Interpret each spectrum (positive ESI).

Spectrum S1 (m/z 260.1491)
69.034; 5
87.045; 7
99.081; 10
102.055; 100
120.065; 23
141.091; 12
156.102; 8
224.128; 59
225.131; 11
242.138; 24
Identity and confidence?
C12H22NO5+; most likely C12H21NO5 as [M+H]+. No structure assigned. Confidence 0.99. Retention time: 368 s.
Fragment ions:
  242.138: C12H20NO4+ (H2O lost)
  224.128: C12H18NO3+ (2 H2O lost)
  156.102: C8H14NO2+ (C4H8O3 lost)
  141.091: C8H13O2+ (C4H9NO3 lost)
  120.065: C4H10NO3+ (C8H12O2 lost)
  102.055: C4H8NO2+ (C8H14O3 lost)
  99.081: C6H11O+ (C6H11NO4 lost)
  87.045: C4H7O2+ (C8H15NO3 lost)
  69.034: C4H5O+ (C8H17NO4 lost)

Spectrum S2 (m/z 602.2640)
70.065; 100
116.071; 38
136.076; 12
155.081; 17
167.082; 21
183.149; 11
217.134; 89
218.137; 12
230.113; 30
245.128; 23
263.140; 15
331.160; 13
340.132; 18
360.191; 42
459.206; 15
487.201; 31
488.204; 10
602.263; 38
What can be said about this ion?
C29H40N5O7S+; most likely C29H39N5O7S as [M+H]+. No structure assigned. Likely class: Polypeptides. Confidence 0.97. Retention time: 378 s.
Candidates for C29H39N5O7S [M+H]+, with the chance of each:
  0.17 CSCCC(NC(=O)C1CCC(=O)N1)C(=O)N1CCCC1C(=O)NC(Cc1ccccc1)C(=O)N1CCCC1C(=O)O (in silico)
  0.83 not listed
Fragment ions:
  602.263: precursor
  487.201: C24H31N4O5S+ (C5H9NO2 lost)
  459.206: C23H31N4O4S+ (C6H9NO3 lost)
  340.132: C15H22N3O4S+
  263.140: C14H19N2O3+
  245.128: C14H17N2O2+
  230.113: C9H16N3O4+
  217.134: C13H17N2O+
  183.149: C10H19N2O+
  167.082: C8H11N2O2+
  155.081: C7H11N2O2+
  136.076: C8H10NO+
  116.071: C5H10NO2+
  70.065: C4H8N+

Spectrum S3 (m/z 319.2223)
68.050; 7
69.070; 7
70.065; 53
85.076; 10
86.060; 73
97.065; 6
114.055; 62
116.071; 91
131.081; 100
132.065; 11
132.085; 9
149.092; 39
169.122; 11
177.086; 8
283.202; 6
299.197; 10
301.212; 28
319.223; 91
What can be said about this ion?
C15H31N2O5+; most likely C15H30N2O5 as [M+H]+. No structure assigned. Confidence 0.91. Retention time: 384 s.
Fragment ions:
  319.223: precursor
  301.212: C15H29N2O4+ (H2O lost)
  283.202: C15H27N2O3+ (2 H2O lost)
  177.086: C6H13N2O4+ (C9H18O lost)
  169.122: C10H17O2+ (C5H14N2O3 lost)
  149.092: C5H13N2O3+ (C10H18O2 lost)
  132.065: C5H10NO3+ (C10H21NO2 lost)
  131.081: C5H11N2O2+ (C10H20O3 lost)
  116.071: C5H10NO2+
  114.055: C5H8NO2+
  97.065: C6H9O+
  86.060: C4H8NO+
  85.076: C4H9N2+
  70.065: C4H8N+
  69.070: C5H9+
  68.050: C4H6N+

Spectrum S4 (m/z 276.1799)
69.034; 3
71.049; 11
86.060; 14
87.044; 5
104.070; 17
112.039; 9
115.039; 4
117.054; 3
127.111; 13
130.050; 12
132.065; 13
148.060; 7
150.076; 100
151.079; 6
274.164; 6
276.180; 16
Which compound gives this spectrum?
Tentative composition C13H26NO5+. Confidence 0.82. Retention time: 426 s.
Fragment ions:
  276.180: precursor
  150.076: C5H12NO4+ (C8H14O lost)
  148.060: C5H10NO4+ (C8H16O lost)
  132.065: C5H10NO3+ (C8H16O2 lost)
  130.050: C5H8NO3+ (C8H18O2 lost)
  127.111: C8H15O+ (C5H11NO4 lost)
  112.039: C5H6NO2+ (C8H20O3 lost)
  104.070: C4H10NO2+ (C9H16O3 lost)
  87.044: C4H7O2+ (C9H19NO3 lost)
  86.060: C4H8NO+ (C9H18O4 lost)
  71.049: C4H7O+

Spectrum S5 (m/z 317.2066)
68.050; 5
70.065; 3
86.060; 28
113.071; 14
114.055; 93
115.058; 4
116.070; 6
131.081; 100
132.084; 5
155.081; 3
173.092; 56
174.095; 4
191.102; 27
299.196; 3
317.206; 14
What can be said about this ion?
Tentative composition C15H29N2O5+. Likely class: Carboxylic acids and derivatives. Confidence 0.87. Retention time: 435 s.
Fragment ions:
  317.206: precursor
  191.102: C7H15N2O4+ (C8H14O lost)
  173.092: C7H13N2O3+ (C8H16O2 lost)
  131.081: C5H11N2O2+ (C10H18O3 lost)
  116.070: C5H10NO2+
  114.055: C5H8NO2+
  113.071: C5H9N2O+
  86.060: C4H8NO+
  68.050: C4H6N+

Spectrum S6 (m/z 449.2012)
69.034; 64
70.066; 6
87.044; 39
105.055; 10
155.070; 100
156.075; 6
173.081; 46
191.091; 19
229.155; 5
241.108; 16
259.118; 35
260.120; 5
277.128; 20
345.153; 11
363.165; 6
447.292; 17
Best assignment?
C20H33O11+; most likely C20H32O11 as [M+H]+. No structure assigned. Likely class: Carboxylic acids and derivatives. Confidence 0.95. Retention time: 445 s.
Candidates, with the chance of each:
  0.51 CC(O)CC(=O)OC(C)CC(=O)OC(C)CC(=O)OC(C)CC(=O)OC(C)CC(=O)O as [M+H]+
  0.06 CC(O)CC(=O)OC(C)CC(=O)OCC(OC(=O)CC(C)OC(=O)CC(C)O)C(O)CO as [M+H-H2O]+
  0.05 CC(O)CC(=O)OC(C)CC(=O)OCC(O)C(O)COC(=O)CC(C)OC(=O)CC(C)O as [M+H-H2O]+
  0.05 CC(O)CC(=O)OC(C)CC(=O)OC(CO)C(CO)OC(=O)CC(C)OC(=O)CC(C)O as [M+H-H2O]+
  0.04 CC(O)CC(=O)OCC(OC(=O)CC(C)O)C(COC(=O)CC(C)O)OC(=O)CC(C)O as [M+H-H2O]+
  0.29 not listed
Fragment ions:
  363.165: C16H27O9+ (C4H6O2 lost)
  345.153: C16H25O8+ (C4H8O3 lost)
  277.128: C12H21O7+ (C8H12O4 lost)
  259.118: C12H19O6+ (C8H14O5 lost)
  241.108: C12H17O5+
  191.091: C8H15O5+
  173.081: C8H13O4+
  155.070: C8H11O3+
  105.055: C4H9O3+
  87.044: C4H7O2+
  69.034: C4H5O+

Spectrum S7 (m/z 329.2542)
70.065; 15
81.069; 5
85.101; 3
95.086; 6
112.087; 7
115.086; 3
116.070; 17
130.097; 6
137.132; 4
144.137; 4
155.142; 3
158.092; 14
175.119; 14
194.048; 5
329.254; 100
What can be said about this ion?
C16H33N4O3+; most likely C16H32N4O3 as [M+H]+. No structure assigned. Likely class: Carboxylic acids and derivatives. Confidence 0.96. Retention time: 450 s.
Fragment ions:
  329.254: precursor
  175.119: C6H15N4O2+ (C10H18O lost)
  158.092: C6H12N3O2+ (C10H21NO lost)
  155.142: C10H19O+ (C6H14N4O2 lost)
  137.132: C10H17+ (C6H16N4O3 lost)
  130.097: C5H12N3O+ (C11H21NO2 lost)
  116.070: C5H10NO2+
  115.086: C5H11N2O+
  112.087: C5H10N3+
  95.086: C7H11+
  85.101: C6H13+
  81.069: C6H9+
  70.065: C4H8N+

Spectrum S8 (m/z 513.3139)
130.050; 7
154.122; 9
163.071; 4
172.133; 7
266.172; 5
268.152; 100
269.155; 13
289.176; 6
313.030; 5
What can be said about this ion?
Ion formula C24H46N2NaO8+; adduct and structure open. Another ion of the same compound would help confirm this. Confidence 0.96. Retention time: 457 s.
Fragment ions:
  268.152: C12H23NNaO4+
  266.172: C13H25NNaO3+
  172.133: C9H18NO2+
  154.122: C9H16NO+
  130.050: C5H8NO3+

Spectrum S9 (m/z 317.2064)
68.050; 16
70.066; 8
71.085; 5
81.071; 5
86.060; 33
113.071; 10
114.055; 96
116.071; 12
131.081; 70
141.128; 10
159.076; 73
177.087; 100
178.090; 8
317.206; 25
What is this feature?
C15H29N2O5+; most likely C15H28N2O5 as [M+H]+. No structure assigned. Likely class: Carboxylic acids and derivatives. Confidence 0.96. Retention time: 474 s.
Fragment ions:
  317.206: precursor
  177.087: C6H13N2O4+ (C9H16O lost)
  159.076: C6H11N2O3+ (C9H18O2 lost)
  141.128: C9H17O+ (C6H12N2O4 lost)
  131.081: C5H11N2O2+ (C10H18O3 lost)
  116.071: C5H10NO2+
  114.055: C5H8NO2+
  113.071: C5H9N2O+
  86.060: C4H8NO+
  81.071: C6H9+
  71.085: C5H11+
  70.066: C4H8N+
  68.050: C4H6N+

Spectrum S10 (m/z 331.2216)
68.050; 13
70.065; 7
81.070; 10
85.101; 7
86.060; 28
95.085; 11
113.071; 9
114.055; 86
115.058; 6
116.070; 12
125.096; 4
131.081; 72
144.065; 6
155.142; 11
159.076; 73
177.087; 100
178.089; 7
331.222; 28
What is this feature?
C16H31N2O5+; most likely C16H30N2O5 as [M+H]+. No structure assigned. Likely class: Carboxylic acids and derivatives. Confidence 0.84. Retention time: 521 s.
Fragment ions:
  331.222: precursor
  177.087: C6H13N2O4+ (C10H18O lost)
  159.076: C6H11N2O3+ (C10H20O2 lost)
  155.142: C10H19O+ (C6H12N2O4 lost)
  144.065: C6H10NO3+ (C10H21NO2 lost)
  131.081: C5H11N2O2+
  125.096: C8H13O+
  116.070: C5H10NO2+
  114.055: C5H8NO2+
  113.071: C5H9N2O+
  95.085: C7H11+
  86.060: C4H8NO+
  85.101: C6H13+
  81.070: C6H9+
  70.065: C4H8N+
  68.050: C4H6N+

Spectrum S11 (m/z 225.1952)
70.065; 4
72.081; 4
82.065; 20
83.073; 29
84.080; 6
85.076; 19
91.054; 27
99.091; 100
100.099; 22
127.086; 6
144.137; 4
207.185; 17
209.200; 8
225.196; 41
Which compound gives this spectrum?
Ion formula C13H25N2O+; adduct and structure open. Confidence 0.98. Retention time: 535 s.
Fragment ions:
  225.196: precursor
  207.185: C13H23N2+ (H2O lost)
  144.137: C8H18NO+ (C5H7N lost)
  127.086: C6H11N2O+ (C7H14 lost)
  99.091: C5H11N2+ (C8H14O lost)
  91.054: C7H7+ (C6H18N2O lost)
  85.076: C4H9N2+ (C9H16O lost)
  84.080: C5H10N+ (C8H15NO lost)
  82.065: C5H8N+ (C8H17NO lost)
  72.081: C4H10N+ (C9H15NO lost)

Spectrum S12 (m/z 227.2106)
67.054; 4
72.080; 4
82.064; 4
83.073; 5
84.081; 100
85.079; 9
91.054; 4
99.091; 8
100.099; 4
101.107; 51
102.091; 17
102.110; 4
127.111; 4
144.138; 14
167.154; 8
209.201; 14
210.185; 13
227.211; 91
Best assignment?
Ion formula C13H27N2O+; adduct and structure open. Confidence 1.00. Retention time: 545 s.
Fragment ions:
  227.211: precursor
  210.185: C13H24NO+ (NH3 lost)
  209.201: C13H25N2+ (H2O lost)
  167.154: C10H19N2+ (C3H8O lost)
  144.138: C8H18NO+ (C5H9N lost)
  102.091: C5H12NO+ (C8H15N lost)
  101.107: C5H13N2+ (C8H14O lost)
  99.091: C5H11N2+ (C8H16O lost)
  91.054: C7H7+ (C6H20N2O lost)
  84.081: C5H10N+ (C8H17NO lost)
  72.080: C4H10N+ (C9H17NO lost)

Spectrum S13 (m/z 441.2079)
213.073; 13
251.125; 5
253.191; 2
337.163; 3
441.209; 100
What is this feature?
C20H34NaO9+; most likely C20H34O9 as [M+Na]+. No structure assigned. Confidence 0.97. Retention time: 564 s.
Fragment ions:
  441.209: precursor
  251.125: C12H20NaO4+ (C8H14O5 lost)
  213.073: C8H14NaO5+

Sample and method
Source: Burkholderia cenocepacia
Acquired on: impact II
Extract: C18 SPE
Medium: M9 minimal medium
Strain: K56-2
Genotype: wild type
Method: positive mode, impact II
Study: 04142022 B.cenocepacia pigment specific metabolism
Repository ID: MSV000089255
